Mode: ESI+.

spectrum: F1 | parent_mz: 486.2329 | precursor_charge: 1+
- 81.0700, 5 (C6H9+)
- 82.8885, 5
- 85.0284, 6 (C4H5O2+)
- 86.0964, 6
- 100.0893, 5
- 103.0633, 5
- 137.0600, 30 (C8H9O2+)
- 141.0184, 11 (C6H5O4+)
- 163.0758, 23 (C10H11O2+)
- 177.0909, 100 (C11H13O2+)
- 186.1084, 6
- 189.0913, 8 (C12H13O2+)
- 191.1063, 6 (C12H15O2+)
- 201.0914, 10 (C13H13O2+)
- 247.1693, 21 (C16H23O2+)
- 257.1543, 35 (C17H21O2+)
- 275.1638, 84 (C17H23O3+)
- 276.1684, 8
- 289.7454, 6
- 293.1730, 8
$$$$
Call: Ion C23H36NO10+, likely [M+NH4]+ of C23H32O10; structure open. Estimated probability 0.96. It comes off at 4.1 min.

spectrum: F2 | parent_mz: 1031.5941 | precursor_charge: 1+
- 70.0655, 4 (C4H8N+)
- 84.0810, 3
- 86.0965, 9 (C5H12N+)
- 126.0220, 32 (C2H8NO3S+)
- 159.1173, 4
- 185.1327, 3
- 199.1475, 7 (C15H19+)
- 208.0639, 12 (C7H14NO4S+)
- 209.1326, 15
- 211.1491, 3
- 213.1641, 7 (C16H21+)
- 227.1435, 14 (C16H19O+)
- 227.1787, 5 (C17H23+)
- 241.1960, 4 (C18H25+)
- 319.2417, 22
- 337.2525, 44
- 338.2551, 5
- 462.2676, 100 (C26H40NO4S+)
- 463.2711, 11
- 480.2782, 25 (C26H42NO5S+)
- 481.2803, 3
- 498.2878, 7
$$$$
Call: The ion is C52H91N2O14S2+. Estimated probability 1.00. It comes off at 4.2 min.
Ranked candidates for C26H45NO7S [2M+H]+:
Taurocholic acid, CC(CCC(=O)NCCS(=O)(=O)O)C1CCC2C3C(O)CC4CC(O)CCC4(C)C3CC(O)C12C: 30%
other: 70%

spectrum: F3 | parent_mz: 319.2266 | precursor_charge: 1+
- 87.0443, 24 (C4H7O2+)
- 91.0545, 18 (C7H7+)
- 105.0702, 22 (C8H9+)
- 115.0393, 20 (C5H7O3+)
- 117.0701, 16 (C9H9+)
- 119.0856, 16 (C9H11+)
- 131.0858, 28 (C10H11+ (C10H20O3 lost))
- 143.0857, 16 (C11H11+ (C9H20O3 lost))
- 145.1012, 15 (C11H13+ (C9H18O3 lost))
- 157.1012, 21 (C12H13+ (C8H18O3 lost))
- 169.1015, 16 (C13H13+ (C7H18O3 lost))
- 171.1174, 31 (C13H15+ (C7H16O3 lost))
- 185.0965, 19
- 185.1330, 22 (C14H17+ (C6H14O3 lost))
- 187.1123, 19 (C13H15O+ (C7H16O2 lost))
- 199.1119, 20
- 239.1794, 20 (C18H23+ (C2H8O3 lost))
- 241.1956, 15 (C18H25+ (C2H6O3 lost))
- 275.2006, 46 (C18H27O2+ (C2H4O lost))
- 283.2058, 36 (C20H27O+ (2 H2O lost))
- 301.2161, 100 (C20H29O2+ (H2O lost))
- 319.2253, 26 (C20H31O3+ (precursor))
$$$$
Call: The ion is C20H31O3+. Estimated probability 1.00. It comes off at 4.4 min.

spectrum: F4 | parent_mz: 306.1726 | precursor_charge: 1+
- 57.0704, 29 (C4H9+)
- 69.0702, 30 (C5H9+)
- 71.0859, 61 (C5H11+)
- 72.0893, 1
- 73.0288, 4
- 76.0218, 1
- 85.0109, 1
- 105.0006, 100 (C3H5O2S+)
- 111.1170, 18 (C8H15+ (C6H13NO4S lost))
- 113.1324, 9 (C8H17+ (C6H11NO4S lost))
- 130.0321, 7 (C5H8NOS+ (C9H20O3 lost))
- 148.0426, 8 (C5H10NO2S+ (C9H18O2 lost))
- 158.0288, 1
- 176.0380, 6 (C6H10NO3S+ (C8H18O lost))
- 177.0219, 50 (C6H9O4S+ (C8H19N lost))
- 178.0247, 1
- 194.0484, 12 (C6H12NO4S+ (C8H16 lost))
- 217.1260, 4 (C11H21O2S+ (C3H7NO2 lost))
- 260.1672, 6 (C13H26NO2S+ (CH2O2 lost))
- 289.1472, 1
- 306.1726, 12 (C14H28NO4S+ (precursor))
$$$$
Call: Ion C14H28NO4S+, likely [M+H]+ of C14H27NO4S; structure open. Estimated probability 1.00. It comes off at 4.3 min.
Ranked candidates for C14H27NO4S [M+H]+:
CCCCC(CC)COC(=O)CCSCC(N)C(=O)O (in silico): 18%
CC(C)CCCCCOC(=O)CCSCC(N)C(=O)O (in silico): 3%
CCCCCCCCOC(=O)CCSCC(N)C(=O)O (in silico): 3%
other: 76%

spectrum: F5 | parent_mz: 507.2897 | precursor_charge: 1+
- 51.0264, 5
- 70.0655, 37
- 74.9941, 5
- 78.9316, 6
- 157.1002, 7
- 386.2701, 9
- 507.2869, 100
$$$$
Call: No confident match or formula. It comes off at 4.2 min.

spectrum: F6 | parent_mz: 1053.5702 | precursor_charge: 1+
- 70.0656, 58 (C4H8N+)
- 72.0812, 44 (C4H10N+)
- 84.0446, 28 (C4H6NO+)
- 84.0810, 41 (C5H10N+)
- 86.0967, 83 (C5H12N+)
- 110.0717, 9
- 120.0810, 33 (C8H10N+)
- 129.1023, 41 (C6H13N2O+)
- 136.0762, 23 (C8H10NO+)
- 148.0042, 100 (C2H7NNaO3S+)
- 337.2514, 9
- 395.2570, 14
- 407.2615, 8 (C24H39O3S+)
- 413.2666, 25
- 414.2721, 8
- 484.2499, 11
- 502.2631, 13
- 511.8989, 8
- 520.2739, 24
- 538.2825, 31
- 539.2819, 18
- 1010.4111, 8
$$$$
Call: The ion is C52H90N2NaO14S2+. Likely class: Steroids and steroid derivatives. Estimated probability 0.95. It comes off at 4.3 min.
Ranked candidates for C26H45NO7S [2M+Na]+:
Taurocholic acid, CC(CCC(=O)NCCS(=O)(=O)O)C1CCC2C3C(O)CC4CC(O)CCC4(C)C3CC(O)C12C: 30%
CC(CCC(=O)NCCS(=O)(=O)O)C1C(O)CC2C3C(O)CC4CC(O)CCC4(C)C3CCC21C: 3%
other: 67%

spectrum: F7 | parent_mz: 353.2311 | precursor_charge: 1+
- 55.0548, 6 (C4H7+)
- 71.0858, 26 (C5H11+)
- 81.0701, 6 (C6H9+)
- 93.0701, 51 (C7H9+)
- 95.0856, 6 (C7H11+)
- 99.0808, 21 (C6H11O+)
- 101.0599, 58 (C5H9O2+)
- 111.0441, 36 (C6H7O2+)
- 129.0546, 25 (C6H9O3+)
- 131.0843, 7
- 133.1016, 6 (C10H13+)
- 147.0652, 9 (C6H11O4+)
- 157.1015, 11 (C12H13+ (C8H20O5 lost))
- 185.0969, 6 (C13H13O+ (C7H20O4 lost))
- 189.1635, 49 (C14H21+ (C6H12O5 lost))
- 191.1430, 6 (C13H19O+ (C7H14O4 lost))
- 203.1065, 20
- 207.1741, 25 (C14H23O+ (C6H10O4 lost))
- 221.1198, 7
- 299.2033, 11
- 335.2204, 8
- 353.2302, 100 (C20H33O5+ (precursor))
$$$$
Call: [M+H-H2O]+, C20H34O6, CCCCCC(=O)CCC1C(O)CC(O)C1CC(=O)CCCCC(=O)O, 6,15-diketo-13,14-dihydroprostaglandinf1alpha [level 2]. It comes off at 4.4 min.

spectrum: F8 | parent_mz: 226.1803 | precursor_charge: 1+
- 55.0547, 13 (C4H7+ (C9H17NO2 lost))
- 57.0704, 9 (C4H9+ (C9H15NO2 lost))
- 67.0547, 11 (C5H7+ (C8H17NO2 lost))
- 69.0702, 15 (C5H9+ (C8H15NO2 lost))
- 81.0701, 33 (C6H9+ (C7H15NO2 lost))
- 83.0858, 30 (C6H11+ (C7H13NO2 lost))
- 84.9599, 8
- 93.0704, 12 (C7H9+ (C6H15NO2 lost))
- 95.0857, 31 (C7H11+ (C6H13NO2 lost))
- 97.1014, 18 (C7H13+ (C6H11NO2 lost))
- 107.0855, 20 (C8H11+ (C5H13NO2 lost))
- 109.1013, 7 (C8H13+ (C5H11NO2 lost))
- 111.0804, 10 (C7H11O+ (C6H13NO lost))
- 121.1014, 23 (C9H13+ (C4H11NO2 lost))
- 124.1123, 11 (C8H14N+ (C5H10O2 lost))
- 162.0075, 14
- 163.1483, 36 (C12H19+ (CH5NO2 lost))
- 173.1330, 13
- 180.1749, 84 (C12H22N+ (CH2O2 lost))
- 181.1585, 12 (C12H21O+ (CH3NO lost))
- 198.1855, 9
- 226.1806, 100 (C13H24NO2+ (precursor))
$$$$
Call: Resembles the [M+H-H2O]+ spectrum of FA 13:1;O2 (m/z 227.1642); the precursor differs by +HN -O. Ion formula C13H24NO2+. Probably O replaced by NH (such as acid to amide); the site is not known. The link is tentative. It comes off at 4.3 min.
